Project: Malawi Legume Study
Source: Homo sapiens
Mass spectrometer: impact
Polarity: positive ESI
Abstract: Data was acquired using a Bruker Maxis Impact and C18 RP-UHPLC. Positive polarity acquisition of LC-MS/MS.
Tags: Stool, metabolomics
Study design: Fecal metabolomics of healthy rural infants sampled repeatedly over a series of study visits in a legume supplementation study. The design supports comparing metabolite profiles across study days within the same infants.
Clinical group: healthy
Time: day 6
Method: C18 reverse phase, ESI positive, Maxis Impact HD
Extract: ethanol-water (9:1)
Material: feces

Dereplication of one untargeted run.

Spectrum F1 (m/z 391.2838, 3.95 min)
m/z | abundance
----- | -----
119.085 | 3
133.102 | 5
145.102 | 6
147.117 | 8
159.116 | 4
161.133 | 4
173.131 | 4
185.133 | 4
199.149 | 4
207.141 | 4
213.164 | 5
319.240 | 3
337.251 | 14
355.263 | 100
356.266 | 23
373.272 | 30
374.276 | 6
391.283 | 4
Ion formula C24H39O4+; adduct and structure open. Class: Steroids and steroid derivatives.
Peak assignments: 391.283 = C24H39O4+ precursor; 373.272 = C24H37O3+ (loss of H2O); 355.263 = C24H35O2+ (loss of 2 H2O); 337.251 = C24H33O+ (loss of 3 H2O); 213.164 = C16H21+; 173.131 = C13H17+; 159.116 = C12H15+; 147.117 = C11H15+; 145.102 = C11H13+; 133.102 = C10H13+

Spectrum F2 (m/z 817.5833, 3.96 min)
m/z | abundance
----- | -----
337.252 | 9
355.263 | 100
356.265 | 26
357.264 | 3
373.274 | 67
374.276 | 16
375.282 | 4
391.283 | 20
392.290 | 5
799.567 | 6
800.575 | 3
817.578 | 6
Ion formula C48H81O10+; adduct and structure open. Class: Steroids and steroid derivatives.
Possible structures for C24H40O5 [2M+H]+ (probability): cholic acid, CC(CCC(=O)O)C1CCC2C3C(O)CC4CC(O)CCC4(C)C3CC(O)C12C (0.30); not listed (0.70)
Peak assignments: 817.578 = C48H81O10+ precursor; 799.567 = C48H79O9+ (loss of H2O); 391.283 = C24H39O4+; 373.274 = C24H37O3+; 355.263 = C24H35O2+; 337.252 = C24H33O+

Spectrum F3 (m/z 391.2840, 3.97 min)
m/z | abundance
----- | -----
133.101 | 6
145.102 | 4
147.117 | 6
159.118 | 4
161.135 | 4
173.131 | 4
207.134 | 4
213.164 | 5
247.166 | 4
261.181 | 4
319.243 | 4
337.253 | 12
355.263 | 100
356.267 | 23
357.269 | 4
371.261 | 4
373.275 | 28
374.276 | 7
Ion formula C24H39O4+; adduct and structure open. Class: Steroids and steroid derivatives.
Peak assignments: 373.275 = C24H37O3+ (loss of H2O); 355.263 = C24H35O2+ (loss of 2 H2O); 337.253 = C24H33O+ (loss of 3 H2O); 319.243 = C24H31+ (loss of H8O4); 213.164 = C16H21+; 173.131 = C13H17+; 159.118 = C12H15+; 147.117 = C11H15+; 145.102 = C11H13+; 133.101 = C10H13+

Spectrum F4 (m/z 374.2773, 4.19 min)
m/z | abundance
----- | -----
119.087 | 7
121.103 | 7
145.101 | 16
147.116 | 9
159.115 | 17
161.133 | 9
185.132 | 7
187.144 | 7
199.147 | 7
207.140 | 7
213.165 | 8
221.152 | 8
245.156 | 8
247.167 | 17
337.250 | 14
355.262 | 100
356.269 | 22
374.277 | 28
The ion is best explained as C22H36N3O2+.
Peak assignments: 374.277 = C22H36N3O2+ precursor; 356.269 = C22H34N3O+ (loss of H2O); 247.167 = C16H23O2+; 245.156 = C16H21O2+; 221.152 = C14H21O2+; 213.165 = C16H21+; 207.140 = C13H19O2+; 199.147 = C15H19+; 187.144 = C9H19N2O2+; 185.132 = C14H17+; 161.133 = C12H17+; 159.115 = C12H15+; 147.116 = C11H15+; 145.101 = C11H13+; 121.103 = C9H13+; 119.087 = C9H11+

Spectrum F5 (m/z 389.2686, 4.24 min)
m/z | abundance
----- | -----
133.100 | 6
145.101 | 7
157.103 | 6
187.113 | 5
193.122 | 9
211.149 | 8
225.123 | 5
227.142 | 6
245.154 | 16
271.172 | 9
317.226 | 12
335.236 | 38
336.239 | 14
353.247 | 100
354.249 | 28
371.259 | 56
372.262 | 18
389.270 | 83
Ion formula C24H37O4+; adduct and structure open.
Peak assignments: 389.270 = C24H37O4+ precursor; 371.259 = C24H35O3+ (loss of H2O); 353.247 = C24H33O2+ (loss of 2 H2O); 335.236 = C24H31O+ (loss of 3 H2O); 317.226 = C24H29+ (loss of H8O4); 271.172 = C18H23O2+; 245.154 = C16H21O2+; 227.142 = C16H19O+; 211.149 = C16H19+; 193.122 = C12H17O2+; 187.113 = C13H15O+; 145.101 = C11H13+; 133.100 = C10H13+

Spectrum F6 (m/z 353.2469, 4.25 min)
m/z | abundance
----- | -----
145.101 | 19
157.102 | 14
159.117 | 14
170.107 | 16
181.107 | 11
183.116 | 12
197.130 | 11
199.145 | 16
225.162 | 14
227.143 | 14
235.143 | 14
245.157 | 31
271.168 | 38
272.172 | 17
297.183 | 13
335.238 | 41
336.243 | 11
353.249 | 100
Ion formula C24H33O2+; adduct and structure open. Class: Steroids and steroid derivatives. Possibly formed in the source.
Peak assignments: 353.249 = C24H33O2+ precursor; 335.238 = C24H31O+ (loss of H2O); 297.183 = C20H25O2+ (loss of C4H8); 271.168 = C18H23O2+ (loss of C6H10); 227.143 = C16H19O+; 225.162 = C17H21+; 197.130 = C15H17+; 183.116 = C14H15+; 159.117 = C12H15+; 157.102 = C12H13+; 145.101 = C11H13+

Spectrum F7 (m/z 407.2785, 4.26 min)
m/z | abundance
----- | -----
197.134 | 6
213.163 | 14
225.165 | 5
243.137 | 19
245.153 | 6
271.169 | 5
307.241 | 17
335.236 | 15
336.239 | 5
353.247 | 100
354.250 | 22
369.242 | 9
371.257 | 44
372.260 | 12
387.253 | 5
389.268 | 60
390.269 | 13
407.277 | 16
Level 3: C24H38O5 | [M+H]+ | 3-alpha-7-beta-12-keto or isomer | CC(CCC(=O)O)C1CCC2C3C(O)CC4CC(O)CCC4(C)C3CC(=O)C12C Could also be 7-Ketodeoxycholic acid (CC(CCC(=O)O)C1CCC2C3C(=O)CC4CC(O)CCC4(C)C3CC(O)C12C).
Peak assignments: 407.277 = C24H39O5+ precursor; 389.268 = C24H37O4+ (loss of H2O); 353.247 = C24H33O2+ (loss of 3 H2O); 335.236 = C24H31O+ (loss of H8O4); 307.241 = C23H31+; 245.153 = C16H21O2+; 213.163 = C16H21+; 197.134 = C15H17+

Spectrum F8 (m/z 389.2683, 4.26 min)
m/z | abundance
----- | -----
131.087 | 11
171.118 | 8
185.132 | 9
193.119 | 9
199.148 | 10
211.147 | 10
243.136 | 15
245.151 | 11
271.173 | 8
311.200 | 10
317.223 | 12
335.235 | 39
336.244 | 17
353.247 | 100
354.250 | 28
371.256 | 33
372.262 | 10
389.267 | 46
Ion formula C24H37O4+; adduct and structure open. Class: Steroids and steroid derivatives.
Peak assignments: 389.267 = C24H37O4+ precursor; 371.256 = C24H35O3+ (loss of H2O); 353.247 = C24H33O2+ (loss of 2 H2O); 335.235 = C24H31O+ (loss of 3 H2O); 317.223 = C24H29+ (loss of H8O4); 311.200 = C21H27O2+ (loss of C3H10O2); 245.151 = C16H21O2+; 243.136 = C16H19O2+; 211.147 = C16H19+; 199.148 = C15H19+; 185.132 = C14H17+; 171.118 = C13H15+; 131.087 = C10H11+

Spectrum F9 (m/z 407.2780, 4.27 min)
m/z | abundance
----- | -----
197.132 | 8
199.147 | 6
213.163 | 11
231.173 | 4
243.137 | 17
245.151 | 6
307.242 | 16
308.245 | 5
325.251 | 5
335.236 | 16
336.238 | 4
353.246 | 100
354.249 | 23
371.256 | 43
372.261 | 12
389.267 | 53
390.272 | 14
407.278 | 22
Ion formula C24H39O5+; adduct and structure open. Class: Steroids and steroid derivatives.
Peak assignments: 407.278 = C24H39O5+ precursor; 389.267 = C24H37O4+ (loss of H2O); 371.256 = C24H35O3+ (loss of 2 H2O); 353.246 = C24H33O2+ (loss of 3 H2O); 335.236 = C24H31O+ (loss of H8O4); 325.251 = C23H33O+ (loss of CH6O4); 307.242 = C23H31+; 245.151 = C16H21O2+; 231.173 = C16H23O+; 213.163 = C16H21+; 199.147 = C15H19+; 197.132 = C15H17+

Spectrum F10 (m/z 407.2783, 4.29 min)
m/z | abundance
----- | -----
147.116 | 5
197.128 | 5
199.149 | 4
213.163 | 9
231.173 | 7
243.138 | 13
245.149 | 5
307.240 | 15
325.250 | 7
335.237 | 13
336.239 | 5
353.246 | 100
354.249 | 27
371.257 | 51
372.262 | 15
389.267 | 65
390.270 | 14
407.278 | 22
Ion formula C24H39O5+; adduct and structure open. Class: Steroids and steroid derivatives.
Peak assignments: 407.278 = C24H39O5+ precursor; 389.267 = C24H37O4+ (loss of H2O); 371.257 = C24H35O3+ (loss of 2 H2O); 353.246 = C24H33O2+ (loss of 3 H2O); 335.237 = C24H31O+ (loss of H8O4); 325.250 = C23H33O+ (loss of CH6O4); 307.240 = C23H31+; 231.173 = C16H23O+; 213.163 = C16H21+; 199.149 = C15H19+; 147.116 = C11H15+

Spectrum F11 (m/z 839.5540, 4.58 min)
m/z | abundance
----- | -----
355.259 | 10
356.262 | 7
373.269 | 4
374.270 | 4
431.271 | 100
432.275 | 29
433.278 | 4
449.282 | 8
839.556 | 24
Ion formula C48H80NaO10+; adduct and structure open. Class: Steroids and steroid derivatives.
Peak assignments: 839.556 = C48H80NaO10+ precursor; 373.269 = C22H38NaO3+

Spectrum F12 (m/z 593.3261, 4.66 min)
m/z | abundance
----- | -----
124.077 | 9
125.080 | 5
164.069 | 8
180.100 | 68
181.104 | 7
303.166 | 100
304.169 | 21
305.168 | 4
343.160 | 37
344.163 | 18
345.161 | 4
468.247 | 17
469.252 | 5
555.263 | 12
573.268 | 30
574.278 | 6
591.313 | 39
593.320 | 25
Ion C33H45N4O6+, likely [M+H]+ of C33H44N4O6; structure open. Class: Tetrapyrroles and derivatives.
Possible structures for C33H44N4O6 [M+H]+ (probability): Urobilinogen, CCC1=C(C)C(Cc2[nH]c(Cc3[nH]c(CC4NC(=O)C(C)=C4CC)c(C)c3CCC(=O)O)c(CCC(=O)O)c2C)NC1=O (0.47); CCC1=C(C)C(Cc2[nH]c(Cc3[nH]c(CC4NC(=O)C(CC)=C4C)c(C)c3CCC(=O)O)c(CCC(=O)O)c2C)NC1=O (0.14); not listed (0.39)
Peak assignments: 468.247 = C26H34N3O5+; 345.161 = C22H21N2O2+; 343.160 = C14H23N4O6+; 303.166 = C12H23N4O5+; 124.077 = C7H10NO+

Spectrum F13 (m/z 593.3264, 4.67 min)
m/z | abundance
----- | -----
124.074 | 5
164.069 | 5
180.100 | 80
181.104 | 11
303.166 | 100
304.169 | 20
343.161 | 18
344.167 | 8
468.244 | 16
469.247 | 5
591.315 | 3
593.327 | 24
Ion C33H45N4O6+, likely [M+H]+ of C33H44N4O6; structure open.
Possible structures for C33H44N4O6 [M+H]+ (probability): Urobilinogen, CCC1=C(C)C(Cc2[nH]c(Cc3[nH]c(CC4NC(=O)C(C)=C4CC)c(C)c3CCC(=O)O)c(CCC(=O)O)c2C)NC1=O (0.47); CCC1=C(C)C(Cc2[nH]c(Cc3[nH]c(CC4NC(=O)C(CC)=C4C)c(C)c3CCC(=O)O)c(CCC(=O)O)c2C)NC1=O (0.14); not listed (0.39)
Peak assignments: 593.327 = C33H45N4O6+ precursor; 468.244 = C26H34N3O5+; 303.166 = C12H23N4O5+

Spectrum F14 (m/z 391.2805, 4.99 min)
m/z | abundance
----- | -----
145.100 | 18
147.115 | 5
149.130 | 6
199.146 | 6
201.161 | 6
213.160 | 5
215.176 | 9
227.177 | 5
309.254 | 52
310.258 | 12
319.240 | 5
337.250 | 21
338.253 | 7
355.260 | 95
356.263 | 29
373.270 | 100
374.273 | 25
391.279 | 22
12-Ketolithocholic acid, C24H38O4, [M+H]+, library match (level 2). SMILES C1(C(C)CCC(=O)O)CCC2C3CCC4CC(O)CCC4(C)C3CC(=O)C12C.
Peak assignments: 373.270 = C24H37O3+ (loss of H2O); 355.260 = C24H35O2+ (loss of 2 H2O); 337.250 = C24H33O+ (loss of 3 H2O); 319.240 = C24H31+ (loss of H8O4); 227.177 = C17H23+; 199.146 = C15H19+; 145.100 = C11H13+

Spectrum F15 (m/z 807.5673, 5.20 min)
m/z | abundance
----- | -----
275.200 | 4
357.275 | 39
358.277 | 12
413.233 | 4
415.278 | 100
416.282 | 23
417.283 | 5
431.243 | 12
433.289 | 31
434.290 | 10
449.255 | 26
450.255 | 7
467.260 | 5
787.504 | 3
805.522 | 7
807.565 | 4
Ion formula C48H80NaO8+; adduct and structure open. Class: Steroids and steroid derivatives.
Peak assignments: 807.565 = C48H80NaO8+ precursor; 415.278 = C24H40NaO4+

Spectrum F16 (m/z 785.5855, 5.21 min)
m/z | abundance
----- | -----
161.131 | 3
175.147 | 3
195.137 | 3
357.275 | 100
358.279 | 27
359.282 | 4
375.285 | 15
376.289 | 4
Ion formula C48H81O8+; adduct and structure open. Class: Steroids and steroid derivatives.
Peak assignments: 375.285 = C24H39O3+; 357.275 = C24H37O2+

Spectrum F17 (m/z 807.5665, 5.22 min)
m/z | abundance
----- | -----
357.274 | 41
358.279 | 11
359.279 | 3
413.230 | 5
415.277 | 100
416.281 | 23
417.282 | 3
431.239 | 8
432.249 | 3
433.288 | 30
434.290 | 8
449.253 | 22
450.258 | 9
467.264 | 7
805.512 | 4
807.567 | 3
Ion formula C48H80NaO8+; adduct and structure open. Class: Steroids and steroid derivatives.
Peak assignments: 807.567 = C48H80NaO8+ precursor; 415.277 = C24H40NaO4+; 357.274 = C22H38NaO2+

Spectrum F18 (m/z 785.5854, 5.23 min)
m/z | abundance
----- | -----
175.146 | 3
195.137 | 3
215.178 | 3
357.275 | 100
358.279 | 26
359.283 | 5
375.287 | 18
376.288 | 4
Ion formula C48H81O8+; adduct and structure open.
Peak assignments: 375.287 = C24H39O3+; 357.275 = C24H37O2+

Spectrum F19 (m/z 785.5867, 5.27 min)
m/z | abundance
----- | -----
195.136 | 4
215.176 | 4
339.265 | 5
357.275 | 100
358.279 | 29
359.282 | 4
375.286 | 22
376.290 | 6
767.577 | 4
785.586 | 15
Ion formula C48H81O8+; adduct and structure open. Class: Steroids and steroid derivatives.
Peak assignments: 785.586 = C48H81O8+ precursor; 375.286 = C24H39O3+; 357.275 = C24H37O2+; 339.265 = C24H35O+

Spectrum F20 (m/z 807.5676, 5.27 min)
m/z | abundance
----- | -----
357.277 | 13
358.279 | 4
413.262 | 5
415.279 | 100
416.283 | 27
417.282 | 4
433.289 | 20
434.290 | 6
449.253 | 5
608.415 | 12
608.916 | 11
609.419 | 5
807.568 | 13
Ion formula C48H80NaO8+; adduct and structure open. Class: Steroids and steroid derivatives.
Peak assignments: 807.568 = C48H80NaO8+ precursor; 415.279 = C24H40NaO4+; 413.262 = C24H38NaO4+

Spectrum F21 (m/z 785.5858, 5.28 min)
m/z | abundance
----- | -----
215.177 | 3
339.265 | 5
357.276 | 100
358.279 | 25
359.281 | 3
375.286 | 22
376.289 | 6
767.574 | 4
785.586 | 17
Ion formula C48H81O8+; adduct and structure open.
Peak assignments: 785.586 = C48H81O8+ precursor; 375.286 = C24H39O3+; 357.276 = C24H37O2+; 339.265 = C24H35O+

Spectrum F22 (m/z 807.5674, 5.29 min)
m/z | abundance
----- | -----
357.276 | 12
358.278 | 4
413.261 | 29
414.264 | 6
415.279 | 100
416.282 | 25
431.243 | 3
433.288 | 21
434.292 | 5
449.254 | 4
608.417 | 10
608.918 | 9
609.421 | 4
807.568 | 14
Ion formula C48H80NaO8+; adduct and structure open. Class: Steroids and steroid derivatives.
Peak assignments: 807.568 = C48H80NaO8+ precursor; 415.279 = C24H40NaO4+

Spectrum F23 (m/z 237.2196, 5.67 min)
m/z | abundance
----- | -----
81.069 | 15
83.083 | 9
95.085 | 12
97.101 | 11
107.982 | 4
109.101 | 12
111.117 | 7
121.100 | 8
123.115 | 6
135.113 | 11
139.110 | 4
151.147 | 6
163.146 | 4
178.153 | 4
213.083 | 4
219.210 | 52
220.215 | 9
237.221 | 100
Ion formula C16H29O+; adduct and structure open.
Peak assignments: 237.221 = C16H29O+ precursor; 219.210 = C16H27+ (loss of H2O); 151.147 = C11H19+ (loss of C5H10O); 139.110 = C9H15O+ (loss of C7H14); 123.115 = C9H15+; 121.100 = C9H13+; 111.117 = C8H15+; 109.101 = C8H13+; 97.101 = C7H13+; 95.085 = C7H11+; 81.069 = C6H9+

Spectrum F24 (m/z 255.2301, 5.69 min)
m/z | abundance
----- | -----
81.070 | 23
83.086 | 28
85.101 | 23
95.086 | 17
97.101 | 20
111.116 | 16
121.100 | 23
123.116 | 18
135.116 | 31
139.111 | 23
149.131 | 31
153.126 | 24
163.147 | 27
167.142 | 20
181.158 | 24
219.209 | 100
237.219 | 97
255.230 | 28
Ion formula C16H31O2+; adduct and structure open.
Peak assignments: 255.230 = C16H31O2+ precursor; 237.219 = C16H29O+ (loss of H2O); 219.209 = C16H27+ (loss of 2 H2O); 181.158 = C12H21O+ (loss of C4H10O); 167.142 = C11H19O+ (loss of C5H12O); 153.126 = C10H17O+; 139.111 = C9H15O+; 135.116 = C10H15+; 123.116 = C9H15+; 121.100 = C9H13+; 111.116 = C8H15+; 97.101 = C7H13+; 95.086 = C7H11+; 85.101 = C6H13+; 83.086 = C6H11+; 81.070 = C6H9+

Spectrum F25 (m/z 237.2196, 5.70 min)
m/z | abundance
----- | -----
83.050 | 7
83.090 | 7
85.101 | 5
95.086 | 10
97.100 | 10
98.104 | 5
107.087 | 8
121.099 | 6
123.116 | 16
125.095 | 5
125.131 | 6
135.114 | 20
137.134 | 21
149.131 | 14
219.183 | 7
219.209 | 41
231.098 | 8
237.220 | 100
Ion formula C16H29O+; adduct and structure open.
Possible structures for C16H28O [M+H]+ (probability): Ambroxide, CC1(C)CCCC2(C)C1CCC1(C)OCCC12 (0.11); not listed (0.89)
Peak assignments: 237.220 = C16H29O+ precursor; 219.209 = C16H27+ (loss of H2O); 149.131 = C11H17+ (loss of C5H12O); 137.134 = C10H17+; 125.131 = C9H17+; 125.095 = C8H13O+; 123.116 = C9H15+; 107.087 = C8H11+; 97.100 = C7H13+; 95.086 = C7H11+; 85.101 = C6H13+; 83.050 = C5H7O+

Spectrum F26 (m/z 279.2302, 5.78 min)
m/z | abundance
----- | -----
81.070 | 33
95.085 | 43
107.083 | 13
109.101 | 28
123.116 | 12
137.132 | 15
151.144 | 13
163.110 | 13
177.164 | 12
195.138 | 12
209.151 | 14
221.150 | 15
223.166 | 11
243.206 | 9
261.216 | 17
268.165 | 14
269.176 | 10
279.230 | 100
Ion formula C18H31O2+; adduct and structure open.
Peak assignments: 279.230 = C18H31O2+ precursor; 195.138 = C12H19O2+ (loss of C6H12); 177.164 = C13H21+; 163.110 = C11H15O+; 137.132 = C10H17+; 123.116 = C9H15+; 109.101 = C8H13+; 95.085 = C7H11+; 81.070 = C6H9+

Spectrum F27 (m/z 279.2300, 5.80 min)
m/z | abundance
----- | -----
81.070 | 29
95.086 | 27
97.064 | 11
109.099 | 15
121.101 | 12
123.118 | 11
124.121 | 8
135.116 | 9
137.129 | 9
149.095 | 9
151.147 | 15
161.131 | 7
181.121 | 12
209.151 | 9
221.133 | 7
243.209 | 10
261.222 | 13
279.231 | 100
Ion formula C18H31O2+; adduct and structure open.
Peak assignments: 279.231 = C18H31O2+ precursor; 261.222 = C18H29O+ (loss of H2O); 243.209 = C18H27+ (loss of 2 H2O); 181.121 = C11H17O2+ (loss of C7H14); 161.131 = C12H17+; 151.147 = C11H19+; 149.095 = C10H13O+; 135.116 = C10H15+; 123.118 = C9H15+; 121.101 = C9H13+; 97.064 = C6H9O+; 95.086 = C7H11+; 81.070 = C6H9+

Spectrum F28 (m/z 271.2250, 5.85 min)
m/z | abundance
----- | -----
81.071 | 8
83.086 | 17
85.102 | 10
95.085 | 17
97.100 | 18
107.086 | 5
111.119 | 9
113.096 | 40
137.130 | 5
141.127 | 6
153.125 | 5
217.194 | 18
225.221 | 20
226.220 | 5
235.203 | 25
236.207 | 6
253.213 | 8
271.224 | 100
Ion C16H31O3+, likely [M+H]+ of C16H30O3; structure open.
Possible structures for C16H30O3 [M+H]+ (probability): 10-keto palmitic acid, CCCCCCC(=O)CCCCCCCCC(=O)O (0.27); not listed (0.73)
Peak assignments: 271.224 = C16H31O3+ precursor; 225.221 = C15H29O+ (loss of CH2O2); 217.194 = C16H25+ (loss of 3 H2O); 141.127 = C9H17O+; 113.096 = C7H13O+; 107.086 = C8H11+; 97.100 = C7H13+; 95.085 = C7H11+; 85.102 = C6H13+; 83.086 = C6H11+; 81.071 = C6H9+

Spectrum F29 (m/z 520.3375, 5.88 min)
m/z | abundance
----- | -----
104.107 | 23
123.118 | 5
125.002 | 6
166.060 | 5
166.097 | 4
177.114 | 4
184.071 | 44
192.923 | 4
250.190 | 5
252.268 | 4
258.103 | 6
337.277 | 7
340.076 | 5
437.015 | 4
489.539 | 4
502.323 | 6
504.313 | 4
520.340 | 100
Fragments are those of a lysophosphatidylcholine. Mass fits LPC 18:2, C26H50NO7P, as [M+H]+.
Peak assignments: 520.340 = C26H51NO7P+ precursor; 504.313 = C25H47NO7P+ (loss of CH4); 252.268 = C17H34N+; 184.071 = C5H15NO4P+; 123.118 = C9H15+; 104.107 = C5H14NO+
